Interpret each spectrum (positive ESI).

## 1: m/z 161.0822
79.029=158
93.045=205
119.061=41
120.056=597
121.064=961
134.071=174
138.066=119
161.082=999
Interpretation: Composition C8H9N4+; not identified further. Retention time: 12.3 min.
Fragment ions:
  161.082: C8H9N4+ precursor
  134.071: C7H8N3+
  121.064: C6H7N3+•
  120.056: C6H6N3+
  119.061: C7H7N2+
  93.045: C5H5N2+
  79.029: C4H3N2+

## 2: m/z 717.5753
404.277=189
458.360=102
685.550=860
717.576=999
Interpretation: Unknown. Retention time: 12.3 min.

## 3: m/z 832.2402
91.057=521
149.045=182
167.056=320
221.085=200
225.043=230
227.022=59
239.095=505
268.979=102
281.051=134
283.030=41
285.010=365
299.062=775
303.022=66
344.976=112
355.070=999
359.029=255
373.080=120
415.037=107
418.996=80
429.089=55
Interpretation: Unassigned. Retention time: 12.3 min.

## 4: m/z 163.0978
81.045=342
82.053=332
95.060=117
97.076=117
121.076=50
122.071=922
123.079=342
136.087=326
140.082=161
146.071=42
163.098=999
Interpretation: Composition C8H11N4+; not identified further. Retention time: 12.3 min.
Fragment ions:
  163.098: C8H11N4+ precursor
  146.071: C8H8N3+
  136.087: C7H10N3+
  123.079: C6H9N3+•
  122.071: C6H8N3+
  121.076: C7H9N2+
  97.076: C5H9N2+
  95.060: C5H7N2+
  81.045: C4H5N2+

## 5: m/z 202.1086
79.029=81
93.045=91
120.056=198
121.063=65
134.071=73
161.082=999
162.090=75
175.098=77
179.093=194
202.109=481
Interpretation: Composition C10H12N5+; not identified further. Retention time: 12.3 min.
Fragment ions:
  202.109: C10H12N5+ precursor
  175.098: C9H11N4+
  161.082: C8H9N4+
  134.071: C7H8N3+
  120.056: C6H6N3+
  93.045: C5H5N2+
  79.029: C4H3N2+

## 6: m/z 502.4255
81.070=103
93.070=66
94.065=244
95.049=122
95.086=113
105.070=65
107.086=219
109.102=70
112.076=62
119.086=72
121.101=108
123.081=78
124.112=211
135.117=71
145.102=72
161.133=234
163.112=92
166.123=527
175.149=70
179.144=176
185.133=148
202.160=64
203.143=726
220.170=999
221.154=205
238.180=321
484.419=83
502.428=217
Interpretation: Composition C32H56NO3+; not identified further. Retention time: 12.3 min.
Fragment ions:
  502.428: C32H56NO3+ precursor
  238.180: C14H24NO2+
  221.154: C14H21O2+
  220.170: C14H22NO+
  203.143: C14H19O+
  185.133: C14H17+
  179.144: C12H19O+
  166.123: C10H16NO+
  163.112: C11H15O+
  161.133: C12H17+
  145.102: C11H13+
  135.117: C10H15+
  124.112: C8H14N+
  123.081: C8H11O+
  121.101: C9H13+
  119.086: C9H11+
  112.076: C6H10NO+
  109.102: C8H13+
  107.086: C8H11+
  105.070: C8H9+
  95.086: C7H11+
  95.049: C6H7O+
  94.065: C6H8N+
  93.070: C7H9+
  81.070: C6H9+

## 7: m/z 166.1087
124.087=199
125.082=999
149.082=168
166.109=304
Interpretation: Composition C7H12N5+; not identified further. Retention time: 12.3 min.
Fragment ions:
  166.109: C7H12N5+ precursor
  149.082: C7H9N4+
  125.082: C5H9N4+
  124.087: C6H10N3+

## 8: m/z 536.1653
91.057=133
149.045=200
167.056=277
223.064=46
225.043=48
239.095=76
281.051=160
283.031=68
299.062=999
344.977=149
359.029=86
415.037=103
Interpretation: No annotation. Retention time: 12.3 min.

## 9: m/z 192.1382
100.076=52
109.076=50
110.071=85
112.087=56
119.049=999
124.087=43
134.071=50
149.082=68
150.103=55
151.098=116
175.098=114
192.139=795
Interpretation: Composition C12H18NO+; not identified further. Likely class: Benzene and substituted derivatives. Retention time: 12.3 min.
Fragment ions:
  192.139: C12H18NO+ precursor
  119.049: C8H7O+
  100.076: C5H10NO+

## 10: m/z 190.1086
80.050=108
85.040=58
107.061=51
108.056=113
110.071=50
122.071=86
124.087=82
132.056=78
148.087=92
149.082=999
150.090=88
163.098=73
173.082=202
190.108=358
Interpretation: Composition C9H12N5+; not identified further. Retention time: 12.4 min.
Fragment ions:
  190.108: C9H12N5+ precursor
  173.082: C9H9N4+
  163.098: C8H11N4+
  149.082: C7H9N4+
  148.087: C8H10N3+
  132.056: C7H6N3+
  124.087: C6H10N3+
  122.071: C6H8N3+
  110.071: C5H8N3+
  108.056: C5H6N3+
  107.061: C6H7N2+
  80.050: C5H6N+

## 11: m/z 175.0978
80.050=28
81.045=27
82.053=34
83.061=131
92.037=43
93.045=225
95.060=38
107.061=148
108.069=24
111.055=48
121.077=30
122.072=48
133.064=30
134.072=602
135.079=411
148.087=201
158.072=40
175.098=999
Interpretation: Composition C9H11N4+; not identified further. Retention time: 12.4 min.
Fragment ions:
  175.098: C9H11N4+ precursor
  158.072: C9H8N3+
  148.087: C8H10N3+
  135.079: C7H9N3+•
  134.072: C7H8N3+
  122.072: C6H8N3+
  121.077: C7H9N2+
  107.061: C6H7N2+
  95.060: C5H7N2+
  93.045: C5H5N2+
  83.061: C4H7N2+
  81.045: C4H5N2+
  80.050: C5H6N+

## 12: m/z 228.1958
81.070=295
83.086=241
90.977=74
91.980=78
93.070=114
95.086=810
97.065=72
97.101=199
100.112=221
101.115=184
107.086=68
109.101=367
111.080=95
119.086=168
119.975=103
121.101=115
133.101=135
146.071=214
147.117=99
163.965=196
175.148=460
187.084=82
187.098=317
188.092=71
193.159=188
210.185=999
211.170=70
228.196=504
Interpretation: Ion C13H26NO2+, likely [M+H]+ of C13H25NO2; structure open. Retention time: 12.4 min.
Fragment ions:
  228.196: C13H26NO2+ precursor
  211.170: C13H23O2+
  210.185: C13H24NO+
  193.159: C13H21O+
  175.148: C13H19+
  147.117: C11H15+
  133.101: C10H13+
  121.101: C9H13+
  119.086: C9H11+
  111.080: C7H11O+
  109.101: C8H13+
  107.086: C8H11+
  100.112: C6H14N+
  97.101: C7H13+
  97.065: C6H9O+
  95.086: C7H11+
  93.070: C7H9+
  83.086: C6H11+
  81.070: C6H9+
Structure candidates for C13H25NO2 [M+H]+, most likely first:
  13-aminotridec-8-enoic acid, NCCCCC=CCCCCCCC(=O)O 0.41
  other 0.59

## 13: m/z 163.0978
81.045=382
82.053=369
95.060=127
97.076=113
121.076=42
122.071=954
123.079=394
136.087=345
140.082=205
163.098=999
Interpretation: Composition C8H11N4+; not identified further. Retention time: 12.4 min.
Fragment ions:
  163.098: C8H11N4+ precursor
  136.087: C7H10N3+
  123.079: C6H9N3+•
  122.071: C6H8N3+
  121.076: C7H9N2+
  97.076: C5H9N2+
  95.060: C5H7N2+
  81.045: C4H5N2+

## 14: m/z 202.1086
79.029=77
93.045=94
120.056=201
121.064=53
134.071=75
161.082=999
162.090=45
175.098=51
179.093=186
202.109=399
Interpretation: Composition C10H12N5+; not identified further. Retention time: 12.4 min.
Fragment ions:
  202.109: C10H12N5+ precursor
  175.098: C9H11N4+
  161.082: C8H9N4+
  134.071: C7H8N3+
  120.056: C6H6N3+
  93.045: C5H5N2+
  79.029: C4H3N2+

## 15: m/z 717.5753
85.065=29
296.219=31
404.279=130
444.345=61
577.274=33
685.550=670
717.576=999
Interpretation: Unknown. Retention time: 12.4 min.

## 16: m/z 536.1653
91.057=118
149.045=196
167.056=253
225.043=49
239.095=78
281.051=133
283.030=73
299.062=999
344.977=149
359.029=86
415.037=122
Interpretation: Unknown. Retention time: 12.4 min.

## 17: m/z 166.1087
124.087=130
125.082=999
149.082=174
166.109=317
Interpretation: Composition C7H12N5+; not identified further. Retention time: 12.4 min.
Fragment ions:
  166.109: C7H12N5+ precursor
  149.082: C7H9N4+
  125.082: C5H9N4+
  124.087: C6H10N3+

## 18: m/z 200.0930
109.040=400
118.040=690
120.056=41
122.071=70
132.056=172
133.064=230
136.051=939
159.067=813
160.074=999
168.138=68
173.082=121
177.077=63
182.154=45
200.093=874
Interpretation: Composition C10H10N5+; not identified further. Retention time: 12.4 min.
Fragment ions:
  200.093: C10H10N5+ precursor
  173.082: C9H9N4+
  160.074: C8H8N4+•
  159.067: C8H7N4+
  133.064: C7H7N3+•
  132.056: C7H6N3+
  122.071: C6H8N3+
  120.056: C6H6N3+
  118.040: C6H4N3+

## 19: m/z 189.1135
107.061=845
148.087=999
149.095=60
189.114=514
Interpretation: Composition C10H13N4+; not identified further. Retention time: 12.4 min.
Fragment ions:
  189.114: C10H13N4+ precursor
  148.087: C8H10N3+
  107.061: C6H7N2+

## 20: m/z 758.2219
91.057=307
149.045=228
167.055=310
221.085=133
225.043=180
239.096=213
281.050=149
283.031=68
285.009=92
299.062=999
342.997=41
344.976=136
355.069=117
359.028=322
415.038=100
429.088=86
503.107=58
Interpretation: Unknown. Retention time: 12.5 min.

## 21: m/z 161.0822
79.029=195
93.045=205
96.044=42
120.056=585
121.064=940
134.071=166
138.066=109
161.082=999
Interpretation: Composition C8H9N4+; not identified further. Retention time: 12.5 min.
Fragment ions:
  161.082: C8H9N4+ precursor
  134.071: C7H8N3+
  121.064: C6H7N3+•
  120.056: C6H6N3+
  93.045: C5H5N2+
  79.029: C4H3N2+

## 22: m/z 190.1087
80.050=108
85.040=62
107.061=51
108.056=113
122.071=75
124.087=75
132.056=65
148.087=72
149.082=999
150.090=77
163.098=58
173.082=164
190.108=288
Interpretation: Composition C9H12N5+; not identified further. Retention time: 12.5 min.
Fragment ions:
  190.108: C9H12N5+ precursor
  173.082: C9H9N4+
  163.098: C8H11N4+
  149.082: C7H9N4+
  148.087: C8H10N3+
  132.056: C7H6N3+
  124.087: C6H10N3+
  122.071: C6H8N3+
  108.056: C5H6N3+
  107.061: C6H7N2+
  80.050: C5H6N+

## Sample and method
Source given for the study: environmental samples
Instrument: Q Exactive
Study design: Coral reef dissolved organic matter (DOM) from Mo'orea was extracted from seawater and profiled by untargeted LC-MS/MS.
Method: Q Exactive LC-MS/MS, PPL extract
Setting: coral reef, Mo'orea
Material: seawater DOM (PPL extract)
Study: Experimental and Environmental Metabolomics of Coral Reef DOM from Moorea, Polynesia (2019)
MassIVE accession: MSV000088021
